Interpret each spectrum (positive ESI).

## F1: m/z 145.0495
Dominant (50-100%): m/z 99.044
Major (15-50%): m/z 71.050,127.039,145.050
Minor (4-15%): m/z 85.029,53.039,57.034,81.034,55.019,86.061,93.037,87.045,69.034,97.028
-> Level 3: related to the [M+H-H2O]+ ion of Monomethyl glutaric acid, COC(=O)CCCC(=O)O, with +O (+15.9949 Da). 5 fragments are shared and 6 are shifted. That gives C6H9O4+. Most simply an extra oxygen (hydroxylated or oxidized form), position undetermined. The link is tentative. RT 1.1 min.
Peaks:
  m/z 53.039 C4H5+ loss of C2H4O4
  m/z 55.019 C3H3O+ loss of C3H6O3
  m/z 57.034 C3H5O+ loss of C3H4O3
  m/z 69.034 C4H5O+ loss of C2H4O3
  m/z 71.050 C4H7O+ loss of C2H2O3
  m/z 81.034 C5H5O+ loss of CH2O2 + H2O
  m/z 85.029 C4H5O2+ loss of C2H4O2
  m/z 87.045 C4H7O2+ loss of C2H2O2
  m/z 99.044 C5H7O2+ loss of CH2O2
  m/z 127.039 C6H7O3+ loss of H2O
  m/z 145.050 C6H9O4+ (precursor)

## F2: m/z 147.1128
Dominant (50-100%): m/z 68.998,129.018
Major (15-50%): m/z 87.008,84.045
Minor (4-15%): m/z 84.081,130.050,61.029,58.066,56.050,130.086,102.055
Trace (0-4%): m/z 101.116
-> Ion formula C6H15N2O2+; adduct and structure open. Estimated probability 0.99. RT 1.3 min.
Peaks:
  m/z 56.050 C3H6N+ loss of C3H9NO2
  m/z 58.066 C3H8N+ loss of C3H7NO2
  m/z 61.029 C2H5O2+ loss of C4H10N2
  m/z 68.998 C3HO2+ loss of C3H14N2
  m/z 84.045 C4H6NO+ loss of C2H9NO
  m/z 84.081 C5H10N+ loss of CH5NO2
  m/z 102.055 C4H8NO2+ loss of C2H7N
  m/z 130.086 C6H12NO2+ loss of NH3

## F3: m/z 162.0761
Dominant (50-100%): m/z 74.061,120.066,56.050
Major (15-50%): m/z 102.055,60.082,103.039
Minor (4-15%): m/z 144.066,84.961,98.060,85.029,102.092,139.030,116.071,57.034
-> Ion C6H12NO4+, likely [M+H]+ of C6H11NO4; structure open. Likely class: Carboxylic acids and derivatives. Estimated probability 0.99. RT 1.4 min.
Peaks:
  m/z 56.050 C3H6N+
  m/z 57.034 C3H5O+
  m/z 60.082 C3H10N+
  m/z 74.061 C3H8NO+ loss of C3H4O3
  m/z 85.029 C4H5O2+ loss of C2H7NO2
  m/z 98.060 C5H8NO+ loss of CH2O2 + H2O
  m/z 102.055 C4H8NO2+ loss of C2H4O2
  m/z 103.039 C4H7O3+ loss of C2H5NO
  m/z 116.071 C5H10NO2+ loss of CH2O2
  m/z 120.066 C4H10NO3+ loss of C2H2O
  m/z 144.066 C6H10NO3+ loss of H2O
Ranked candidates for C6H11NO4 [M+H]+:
  N-acetyl-threonine, CC(=O)NC(C(=O)O)C(C)O 0.16
  something else 0.84

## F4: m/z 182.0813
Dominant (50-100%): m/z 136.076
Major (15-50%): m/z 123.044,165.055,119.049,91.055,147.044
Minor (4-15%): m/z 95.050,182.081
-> Neutral formula C9H11NO3 ([M+H]+); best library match Tyrosine, SMILES NC(Cc1ccc(O)cc1)C(=O)O. Belongs to Organic acids and derivatives > Carboxylic acids and derivatives. RT 1.4 min.
Peaks:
  m/z 91.055 C7H7+ loss of C2H5NO3
  m/z 95.050 C6H7O+ loss of C3H5NO2
  m/z 119.049 C8H7O+ loss of CH5NO2
  m/z 123.044 C7H7O2+ loss of C2H5NO
  m/z 136.076 C8H10NO+ loss of CH2O2
  m/z 147.044 C9H7O2+ loss of H2O + NH3
  m/z 165.055 C9H9O3+ loss of NH3
  m/z 182.081 C9H12NO3+ (precursor)

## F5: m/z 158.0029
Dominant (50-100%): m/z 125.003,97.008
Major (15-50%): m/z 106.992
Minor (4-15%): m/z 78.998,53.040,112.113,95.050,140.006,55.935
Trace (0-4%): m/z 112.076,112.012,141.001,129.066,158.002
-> Unassigned. RT 1.5 min.

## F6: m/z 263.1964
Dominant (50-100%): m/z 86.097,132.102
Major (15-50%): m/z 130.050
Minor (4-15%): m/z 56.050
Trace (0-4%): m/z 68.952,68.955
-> Ion formula C12H27N2O4+; adduct and structure open. Likely class: Carboxylic acids and derivatives. Estimated probability 1.00. RT 1.6 min.
Peaks:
  m/z 56.050 C3H6N+
  m/z 86.097 C5H12N+
  m/z 130.050 C5H8NO3+
  m/z 132.102 C6H14NO2+

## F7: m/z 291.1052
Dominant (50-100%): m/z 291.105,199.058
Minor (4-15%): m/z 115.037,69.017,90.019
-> Ion formula C10H20NaO8+; adduct and structure open. Likely class: Glycerolipids. Estimated probability 0.92. RT 1.8 min.
Peaks:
  m/z 115.037 C3H8NaO3+
  m/z 199.058 C7H12NaO5+ loss of C3H8O3
  m/z 291.105 C10H20NaO8+ (precursor)
Ranked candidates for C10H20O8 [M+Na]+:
  CC1(OCC(O)CO)OC(CO)C(O)C(O)C1O 0.19
  COC1C(O)C(CO)OC(OCC(O)CO)C1O 0.09
  COC1C(CO)OC(OCC(O)CO)C(O)C1O 0.08
  COC1C(OCC(O)CO)OC(CO)C(O)C1O 0.05
  CC1(O)C(O)C(CO)OC(OCC(O)CO)C1O 0.04
  something else 0.55

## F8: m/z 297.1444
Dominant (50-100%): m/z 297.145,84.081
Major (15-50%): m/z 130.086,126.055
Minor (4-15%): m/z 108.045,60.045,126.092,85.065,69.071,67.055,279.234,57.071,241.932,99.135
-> Ion formula C14H21N2O5+; adduct and structure open. Likely class: Carboxylic acids and derivatives. Estimated probability 1.00. RT 1.9 min.
Peaks:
  m/z 57.071 C4H9+
  m/z 60.045 C2H6NO+
  m/z 67.055 C5H7+
  m/z 69.071 C5H9+
  m/z 84.081 C5H10N+
  m/z 85.065 C5H9O+
  m/z 108.045 C6H6NO+
  m/z 126.055 C6H8NO2+
  m/z 126.092 C7H12NO+
  m/z 130.086 C6H12NO2+
  m/z 297.145 C14H21N2O5+ (precursor)
Ranked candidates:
  CC(=O)NC(CCCC[n+]1ccc(CO)c(O)c1)C(=O)O as [M]+ 0.10
  CC(=O)NC(CCCC[n+]1cc(O)cc(CO)c1)C(=O)O as [M]+ 0.08
  CC(=O)NC(CCCC[n+]1cc([O-])ccc1CO)C(=O)O as [M]+ 0.07
  something else 0.75

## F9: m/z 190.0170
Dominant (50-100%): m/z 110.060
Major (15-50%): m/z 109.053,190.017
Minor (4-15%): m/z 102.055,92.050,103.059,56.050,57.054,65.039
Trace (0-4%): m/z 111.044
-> Ion C6H8NO4S+, likely [M+H]+ of C6H7NO4S; structure open. Likely class: Organic sulfuric acids and derivatives. Estimated probability 0.99. RT 1.9 min.
Peaks:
  m/z 56.050 C3H6N+
  m/z 65.039 C5H5+
  m/z 92.050 C6H6N+ loss of H2O4S
  m/z 102.055 C4H8NO2+ loss of C2O2S
  m/z 109.053 C6H7NO+•
  m/z 110.060 C6H8NO+ loss of SO3
  m/z 190.017 C6H8NO4S+ (precursor)
Ranked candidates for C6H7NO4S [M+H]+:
  2-Aminophenyl sulfate, Nc1ccccc1OS(=O)(=O)O 0.10
  4-aminophenyl hydrogen sulfate, Nc1ccc(OS(=O)(=O)O)cc1 0.06
  something else 0.84

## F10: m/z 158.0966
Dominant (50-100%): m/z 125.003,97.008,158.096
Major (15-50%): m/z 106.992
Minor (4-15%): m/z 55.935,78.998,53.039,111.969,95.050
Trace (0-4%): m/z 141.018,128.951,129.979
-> No confident match or formula. RT 2.2 min.

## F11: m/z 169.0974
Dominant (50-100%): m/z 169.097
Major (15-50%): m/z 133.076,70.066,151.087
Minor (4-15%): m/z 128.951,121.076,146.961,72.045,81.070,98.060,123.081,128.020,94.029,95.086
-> Ion formula C8H13N2O2+; adduct and structure open. Estimated probability 0.93. RT 4.3 min.
Peaks:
  m/z 70.066 C4H8N+ loss of C4H5NO2
  m/z 72.045 C3H6NO+ loss of C5H7NO
  m/z 81.070 C6H9+ loss of C2H4N2O2
  m/z 94.029 C5H4NO+ loss of C3H9NO
  m/z 95.086 C7H11+ loss of CH2N2O2
  m/z 98.060 C5H8NO+ loss of C3H5NO
  m/z 121.076 C7H9N2+ loss of CH4O2
  m/z 133.076 C8H9N2+ loss of 2 H2O
  m/z 151.087 C8H11N2O+ loss of H2O
  m/z 169.097 C8H13N2O2+ (precursor)

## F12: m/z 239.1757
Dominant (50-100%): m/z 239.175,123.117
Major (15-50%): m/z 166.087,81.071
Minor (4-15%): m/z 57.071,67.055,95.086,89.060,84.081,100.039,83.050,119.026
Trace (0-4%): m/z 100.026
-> Ion C13H23N2O2+, likely [M+H]+ of C13H22N2O2; structure open. Estimated probability 0.98. RT 4.4 min.
Peaks:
  m/z 57.071 C4H9+
  m/z 67.055 C5H7+
  m/z 81.071 C6H9+
  m/z 83.050 C5H7O+
  m/z 84.081 C5H10N+
  m/z 95.086 C7H11+
  m/z 100.039 C4H6NO2+
  m/z 123.117 C9H15+
  m/z 166.087 C9H12NO2+ loss of C4H11N
  m/z 239.175 C13H23N2O2+ (precursor)
Ranked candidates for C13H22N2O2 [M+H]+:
  1-(2,2,6,6-tetramethylpiperidin-4-yl)pyrrolidine-2,5-dione, CC1(C)CC(N2C(=O)CCC2=O)CC(C)(C)N1 0.49
  1-(2,2,6,6-tetramethylpiperidin-4-yl)pyrrolidine-2,4-dione, CC1(C)CC(N2CC(=O)CC2=O)CC(C)(C)N1 0.12
  3-(2,2,6,6-tetramethylpiperidin-4-yl)pyrrolidine-2,5-dione, CC1(C)CC(C2CC(=O)NC2=O)CC(C)(C)N1 0.04
  something else 0.35

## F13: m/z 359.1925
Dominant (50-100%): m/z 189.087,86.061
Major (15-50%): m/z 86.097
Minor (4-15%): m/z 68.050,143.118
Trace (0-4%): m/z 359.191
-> Ion C15H27N4O6+, likely [M+H]+ of C15H26N4O6; structure open. Likely class: Carboxylic acids and derivatives. Estimated probability 0.99. RT 4.4 min.
Peaks:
  m/z 68.050 C4H6N+
  m/z 86.061 C4H8NO+
  m/z 86.097 C5H12N+
  m/z 143.118 C7H15N2O+
  m/z 189.087 C7H13N2O4+
  m/z 359.191 C15H27N4O6+ (precursor)
Ranked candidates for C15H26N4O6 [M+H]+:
  CC(C)CC(NC(=O)CN)C(=O)N1CC(O)CC1C(=O)NCC(=O)O (in silico) 0.10
  CCC(C)C(NC(=O)CN)C(=O)N1CC(O)CC1C(=O)NCC(=O)O (in silico) 0.04
  something else 0.86

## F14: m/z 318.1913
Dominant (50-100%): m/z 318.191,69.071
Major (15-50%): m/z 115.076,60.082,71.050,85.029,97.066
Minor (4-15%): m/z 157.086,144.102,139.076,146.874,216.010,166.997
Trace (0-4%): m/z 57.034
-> Ion formula C15H28NO6+; adduct and structure open. Estimated probability 0.99. RT 4.4 min.
Peaks:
  m/z 57.034 C3H5O+
  m/z 60.082 C3H10N+
  m/z 69.071 C5H9+
  m/z 71.050 C4H7O+
  m/z 85.029 C4H5O2+
  m/z 97.066 C6H9O+
  m/z 115.076 C6H11O2+
  m/z 139.076 C8H11O2+
  m/z 144.102 C7H14NO2+
  m/z 157.086 C8H13O3+
  m/z 318.191 C15H28NO6+ (precursor)

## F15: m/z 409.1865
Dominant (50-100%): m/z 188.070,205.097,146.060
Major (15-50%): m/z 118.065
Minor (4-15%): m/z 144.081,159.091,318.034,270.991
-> Ion formula C22H25N4O4+; adduct and structure open. Likely class: Indoles and derivatives. Estimated probability 0.99. RT 4.6 min.
Peaks:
  m/z 118.065 C8H8N+
  m/z 144.081 C10H10N+
  m/z 146.060 C9H8NO+
  m/z 205.097 C11H13N2O2+

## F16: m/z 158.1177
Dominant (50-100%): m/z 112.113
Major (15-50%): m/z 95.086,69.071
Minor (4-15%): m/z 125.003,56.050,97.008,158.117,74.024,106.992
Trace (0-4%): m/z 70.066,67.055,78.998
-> Ion formula C8H16NO2+; adduct and structure open. Likely class: Carboxylic acids and derivatives. Estimated probability 0.99. RT 4.7 min.
Peaks:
  m/z 56.050 C3H6N+
  m/z 69.071 C5H9+ loss of C3H7NO2
  m/z 74.024 C2H4NO2+ loss of C6H12
  m/z 95.086 C7H11+ loss of CH5NO2
  m/z 112.113 C7H14N+ loss of CH2O2
  m/z 158.117 C8H16NO2+ (precursor)
Ranked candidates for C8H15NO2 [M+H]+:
  2-aminooct-5-enoic acid, CCC=CCCC(N)C(=O)O 0.28
  5-propylpyrrolidine-2-carboxylic acid, CCCC1CCC(C(=O)O)N1 0.04
  something else 0.68

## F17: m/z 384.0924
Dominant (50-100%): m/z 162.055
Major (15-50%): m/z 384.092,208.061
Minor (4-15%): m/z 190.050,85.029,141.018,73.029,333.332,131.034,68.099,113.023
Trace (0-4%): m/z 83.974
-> Ion C16H18NO10+, likely [M+H]+ of C16H17NO10; structure open. Likely class: Organooxygen compounds. Estimated probability 0.99. RT 4.7 min.
Peaks:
  m/z 73.029 C3H5O2+
  m/z 85.029 C4H5O2+
  m/z 113.023 C5H5O3+
  m/z 131.034 C5H7O4+
  m/z 141.018 C6H5O4+
  m/z 162.055 C9H8NO2+
  m/z 190.050 C10H8NO3+
  m/z 208.061 C10H10NO4+
  m/z 384.092 C16H18NO10+ (precursor)

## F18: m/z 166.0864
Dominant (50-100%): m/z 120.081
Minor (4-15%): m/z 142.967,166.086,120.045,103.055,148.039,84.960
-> Ion formula C9H12NO2+; adduct and structure open. Likely class: Carboxylic acids and derivatives. Estimated probability 1.00. RT 4.8 min.
Peaks:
  m/z 103.055 C8H7+ loss of CH5NO2
  m/z 120.045 C7H6NO+ loss of C2H6O
  m/z 120.081 C8H10N+ loss of CH2O2
  m/z 166.086 C9H12NO2+ (precursor)

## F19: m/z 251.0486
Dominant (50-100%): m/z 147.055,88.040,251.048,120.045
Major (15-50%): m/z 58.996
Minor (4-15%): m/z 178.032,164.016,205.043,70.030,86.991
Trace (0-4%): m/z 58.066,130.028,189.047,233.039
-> Ion C11H11N2O3S+, likely [M+H]+ of C11H10N2O3S; structure open. Estimated probability 0.99. RT 4.8 min.
Peaks:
  m/z 58.996 C2H3S+
  m/z 70.030 C3H4NO+
  m/z 86.991 C3H3OS+
  m/z 88.040 C3H6NO2+
  m/z 120.045 C7H6NO+
  m/z 147.055 C8H7N2O+
  m/z 178.032 C9H8NOS+ loss of C2H3NO2
  m/z 251.048 C11H11N2O3S+ (precursor)
Ranked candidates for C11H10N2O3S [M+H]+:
  O=C(O)C1CSC2(N1)C(=O)Nc1ccccc12 0.26
  O=C(O)C1CSC2Nc3ccccc3C(=O)N21 (in silico) 0.09
  something else 0.65

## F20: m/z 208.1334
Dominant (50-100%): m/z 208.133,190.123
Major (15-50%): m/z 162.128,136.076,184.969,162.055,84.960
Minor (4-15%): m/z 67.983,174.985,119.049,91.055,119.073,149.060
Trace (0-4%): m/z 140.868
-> Ion formula C12H18NO2+; adduct and structure open. Estimated probability 1.00. RT 4.8 min.
Peaks:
  m/z 91.055 C7H7+
  m/z 119.049 C8H7O+ loss of C4H11NO
  m/z 136.076 C8H10NO+ loss of C4H8O
  m/z 149.060 C9H9O2+ loss of C3H9N
  m/z 162.128 C11H16N+ loss of CH2O2
  m/z 190.123 C12H16NO+ loss of H2O
  m/z 208.133 C12H18NO2+ (precursor)

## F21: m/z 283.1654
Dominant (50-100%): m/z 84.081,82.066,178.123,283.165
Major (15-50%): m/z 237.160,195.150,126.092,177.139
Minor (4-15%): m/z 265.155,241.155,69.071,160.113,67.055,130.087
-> Ion formula C14H23N2O4+; adduct and structure open. Likely class: Carboxylic acids and derivatives. Estimated probability 0.98. RT 4.8 min.
Peaks:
  m/z 67.055 C5H7+
  m/z 69.071 C5H9+
  m/z 82.066 C5H8N+
  m/z 84.081 C5H10N+
  m/z 126.092 C7H12NO+
  m/z 130.087 C6H12NO2+
  m/z 160.113 C11H14N+
  m/z 177.139 C11H17N2+
  m/z 178.123 C11H16NO+
  m/z 195.150 C11H19N2O+ loss of C3H4O3
  m/z 283.165 C14H23N2O4+ (precursor)
Ranked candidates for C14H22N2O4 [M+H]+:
  C#CCCCC(=O)NCCCCC(NC(C)=O)C(=O)O (in silico) 0.07
  CC(=O)NC(CCCCN1CCC=C(C=O)C1)C(=O)O 0.04
  something else 0.89

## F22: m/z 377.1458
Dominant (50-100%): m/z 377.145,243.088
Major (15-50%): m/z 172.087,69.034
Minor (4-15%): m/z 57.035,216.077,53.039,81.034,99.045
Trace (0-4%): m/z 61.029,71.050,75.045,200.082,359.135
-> [M+H]+, C17H20N4O6, Cc1cc2nc3c(O)nc(=O)nc-3n(CC(O)C(O)C(O)CO)c2cc1C, Riboflavin [level 2]. (Organoheterocyclic compounds / Pteridines and derivatives). RT 4.9 min.
Peaks:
  m/z 53.039 C4H5+
  m/z 57.035 C3H5O+
  m/z 61.029 C2H5O2+
  m/z 69.034 C4H5O+
  m/z 71.050 C4H7O+
  m/z 75.045 C3H7O2+
  m/z 81.034 C5H5O+
  m/z 99.045 C5H7O2+
  m/z 172.087 C10H10N3+
  m/z 200.082 C11H10N3O+
  m/z 216.077 C11H10N3O2+
  m/z 377.145 C17H21N4O6+ (precursor)

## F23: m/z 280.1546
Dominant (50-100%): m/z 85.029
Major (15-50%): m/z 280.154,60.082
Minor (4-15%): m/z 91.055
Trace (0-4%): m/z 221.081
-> Ion formula C15H22NO4+; adduct and structure open. Likely class: Fatty Acyls. Estimated probability 1.00. RT 4.9 min.
Peaks:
  m/z 60.082 C3H10N+
  m/z 85.029 C4H5O2+
  m/z 91.055 C7H7+
  m/z 280.154 C15H22NO4+ (precursor)

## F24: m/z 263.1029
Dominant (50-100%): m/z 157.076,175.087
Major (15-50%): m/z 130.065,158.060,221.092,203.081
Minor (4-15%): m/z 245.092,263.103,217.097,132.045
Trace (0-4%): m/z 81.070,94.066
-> Ion C13H15N2O4+, likely [M+H]+ of C13H14N2O4; structure open. Likely class: Indoles and derivatives. Estimated probability 0.99. RT 4.9 min.
Peaks:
  m/z 130.065 C9H8N+
  m/z 132.045 C8H6NO+
  m/z 157.076 C10H9N2+
  m/z 158.060 C10H8NO+
  m/z 175.087 C10H11N2O+ loss of C3H4O3
  m/z 217.097 C12H13N2O2+ loss of CH2O2
  m/z 221.092 C11H13N2O3+ loss of C2H2O
  m/z 245.092 C13H13N2O3+ loss of H2O
  m/z 263.103 C13H15N2O4+ (precursor)
Ranked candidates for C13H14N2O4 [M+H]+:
  CC(=O)N1C(C(=O)O)CC2(O)c3ccccc3NC12 0.40
  2-acetamido-3-(2-oxo-1,3-dihydroindol-3-yl)propanoic acid, CC(=O)NC(CC1C(=O)Nc2ccccc21)C(=O)O 0.16
  something else 0.44

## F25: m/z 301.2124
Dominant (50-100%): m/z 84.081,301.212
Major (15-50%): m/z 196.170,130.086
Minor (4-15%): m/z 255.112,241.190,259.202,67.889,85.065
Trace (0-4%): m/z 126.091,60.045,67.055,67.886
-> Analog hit: a known compound | CCCCCCNCCCCC(NC(C)=O)C(=O)O | [M+H]+ | delta +27.9949 | +CO. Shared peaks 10, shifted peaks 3. So [M+H]+ of C15H28N2O4. The link is tentative. RT 5.0 min.
Peaks:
  m/z 60.045 C2H6NO+
  m/z 67.055 C5H7+
  m/z 84.081 C5H10N+
  m/z 85.065 C5H9O+
  m/z 126.091 C7H12NO+
  m/z 130.086 C6H12NO2+
  m/z 196.170 C12H22NO+
  m/z 259.202 C13H27N2O3+ loss of C2H2O
  m/z 301.212 C15H29N2O4+ (precursor)

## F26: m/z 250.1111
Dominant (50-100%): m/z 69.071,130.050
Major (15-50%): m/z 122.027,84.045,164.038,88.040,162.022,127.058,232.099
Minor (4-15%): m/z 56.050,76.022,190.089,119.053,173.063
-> Ion C10H20NO4S+, likely [M+H]+ of C10H19NO4S; structure open. Likely class: Carboxylic acids and derivatives. Estimated probability 0.99. RT 5.0 min.
Peaks:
  m/z 56.050 C3H6N+
  m/z 69.071 C5H9+
  m/z 76.022 C2H6NS+
  m/z 84.045 C4H6NO+
  m/z 88.040 C3H6NO2+
  m/z 119.053 C5H11OS+
  m/z 122.027 C3H8NO2S+
  m/z 127.058 C7H11S+
  m/z 130.050 C5H8NO3+
  m/z 162.022 C5H8NO3S+ loss of C5H12O
  m/z 164.038 C5H10NO3S+ loss of C5H10O
  m/z 173.063 C8H13O2S+ loss of C2H7NO2
Ranked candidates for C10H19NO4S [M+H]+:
  CCCC(O)CSCC(NC(C)=O)C(=O)O (in silico) 0.15
  CC(=O)NC(CSCCC(C)(C)O)C(=O)O 0.04
  something else 0.81

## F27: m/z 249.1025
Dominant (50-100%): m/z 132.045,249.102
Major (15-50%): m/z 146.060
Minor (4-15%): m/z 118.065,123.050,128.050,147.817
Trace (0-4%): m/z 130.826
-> Ion C16H13N2O+, likely [M+H]+ of C16H12N2O; structure open. Likely class: Indoles and derivatives. Estimated probability 0.94. RT 5.1 min.
Peaks:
  m/z 118.065 C8H8N+
  m/z 128.050 C9H6N+
  m/z 132.045 C8H6NO+
  m/z 146.060 C9H8NO+
  m/z 249.102 C16H13N2O+ (precursor)
Ranked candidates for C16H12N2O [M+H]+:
  2-(1H-indol-3-yl)-1,2-dihydroindol-3-one, O=C1c2ccccc2NC1c1c[nH]c2ccccc12 0.33
  3-(1H-indol-3-yl)-1,3-dihydroindol-2-one, OC1=Nc2ccccc2C1c1c[nH]c2ccccc12 (in silico) 0.04
  2-(1H-indol-3-ylmethylideneamino)benzaldehyde, O=Cc1ccccc1N=Cc1c[nH]c2ccccc12 0.04
  something else 0.59

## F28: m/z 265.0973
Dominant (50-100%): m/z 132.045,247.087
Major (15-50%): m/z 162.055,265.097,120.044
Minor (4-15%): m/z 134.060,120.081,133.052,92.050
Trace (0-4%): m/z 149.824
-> Ion C16H13N2O2+, likely [M+H]+ of C16H12N2O2; structure open. Estimated probability 0.96. RT 5.1 min.
Peaks:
  m/z 92.050 C6H6N+
  m/z 120.044 C7H6NO+
  m/z 132.045 C8H6NO+
  m/z 134.060 C8H8NO+
  m/z 162.055 C9H8NO2+
  m/z 247.087 C16H11N2O+ loss of H2O
  m/z 265.097 C16H13N2O2+ (precursor)
Ranked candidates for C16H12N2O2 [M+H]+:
  2-(3-oxo-1,2-dihydroindol-2-yl)-1,2-dihydroindol-3-one, O=C1c2ccccc2NC1C1Nc2ccccc2C1=O 0.11
  1-(3-oxo-1,2-dihydroindol-2-yl)-2H-indol-3-one, O=C1CN(C2Nc3ccccc3C2=O)c2ccccc21 0.03
  something else 0.86

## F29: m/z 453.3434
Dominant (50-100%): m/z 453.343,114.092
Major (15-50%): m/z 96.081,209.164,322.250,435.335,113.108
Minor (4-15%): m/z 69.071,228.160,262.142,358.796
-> Ion formula C24H45N4O4+; adduct and structure open. Likely class: Lactams. Estimated probability 0.99. RT 5.1 min.
Peaks:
  m/z 69.071 C5H9+
  m/z 96.081 C6H10N+
  m/z 113.108 C6H13N2+
  m/z 114.092 C6H12NO+
  m/z 228.160 C12H22NO3+
  m/z 322.250 C18H32N3O2+
  m/z 435.335 C24H43N4O3+ loss of H2O
  m/z 453.343 C24H45N4O4+ (precursor)

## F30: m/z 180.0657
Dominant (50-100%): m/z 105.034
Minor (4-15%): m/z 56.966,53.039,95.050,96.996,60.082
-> Ion formula C9H10NO3+; adduct and structure open. Likely class: Benzene and substituted derivatives. Estimated probability 1.00. RT 5.1 min.
Peaks:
  m/z 53.039 C4H5+
  m/z 95.050 C6H7O+ loss of C3H3NO2
  m/z 105.034 C7H5O+ loss of C2H5NO2

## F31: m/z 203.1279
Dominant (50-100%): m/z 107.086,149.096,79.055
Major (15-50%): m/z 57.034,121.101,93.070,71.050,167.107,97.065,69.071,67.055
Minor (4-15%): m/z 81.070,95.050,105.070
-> Level 3: related to the [M+H]+ ion of 10-Hydroxydecanoic acid, O=C(O)CCCCCCCCCO, with +O -H2 (+13.9793 Da). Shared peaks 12, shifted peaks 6. Formula C10H18O4, [M+H]+. Treat the relationship as a lead only. RT 5.1 min.
Peaks:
  m/z 57.034 C3H5O+
  m/z 67.055 C5H7+
  m/z 69.071 C5H9+
  m/z 71.050 C4H7O+
  m/z 79.055 C6H7+
  m/z 81.070 C6H9+
  m/z 93.070 C7H9+
  m/z 95.050 C6H7O+
  m/z 97.065 C6H9O+
  m/z 107.086 C8H11+ loss of C2H8O4
  m/z 149.096 C10H13O+ loss of 3 H2O
  m/z 167.107 C10H15O2+ loss of 2 H2O

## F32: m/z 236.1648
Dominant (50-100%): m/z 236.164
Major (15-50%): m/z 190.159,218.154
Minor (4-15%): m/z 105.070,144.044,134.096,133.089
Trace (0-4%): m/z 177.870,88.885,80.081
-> Ion C14H22NO2+, likely [M+H]+ of C14H21NO2; structure open. Estimated probability 0.98. RT 5.3 min.
Peaks:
  m/z 105.070 C8H9+
  m/z 134.096 C9H12N+
  m/z 190.159 C13H20N+ loss of CH2O2
  m/z 218.154 C14H20NO+ loss of H2O
  m/z 236.164 C14H22NO2+ (precursor)

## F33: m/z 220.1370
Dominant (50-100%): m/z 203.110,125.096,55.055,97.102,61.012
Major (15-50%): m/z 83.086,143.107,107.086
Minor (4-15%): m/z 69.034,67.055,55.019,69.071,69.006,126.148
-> Ion formula C10H22NO2S+; adduct and structure open. Likely class: Lactones. Estimated probability 0.96. RT 5.3 min.
Peaks:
  m/z 55.019 C3H3O+
  m/z 55.055 C4H7+
  m/z 61.012 C2H5S+
  m/z 67.055 C5H7+
  m/z 69.034 C4H5O+
  m/z 69.071 C5H9+
  m/z 83.086 C6H11+
  m/z 97.102 C7H13+
  m/z 107.086 C8H11+
  m/z 125.096 C8H13O+ loss of C2H9NOS
  m/z 143.107 C8H15O2+ loss of C2H7NS
  m/z 203.110 C10H19O2S+ loss of NH3

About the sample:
Species: Mus musculus domesticus
Mass spectrometer: Q Exactive
Material: serum
Study: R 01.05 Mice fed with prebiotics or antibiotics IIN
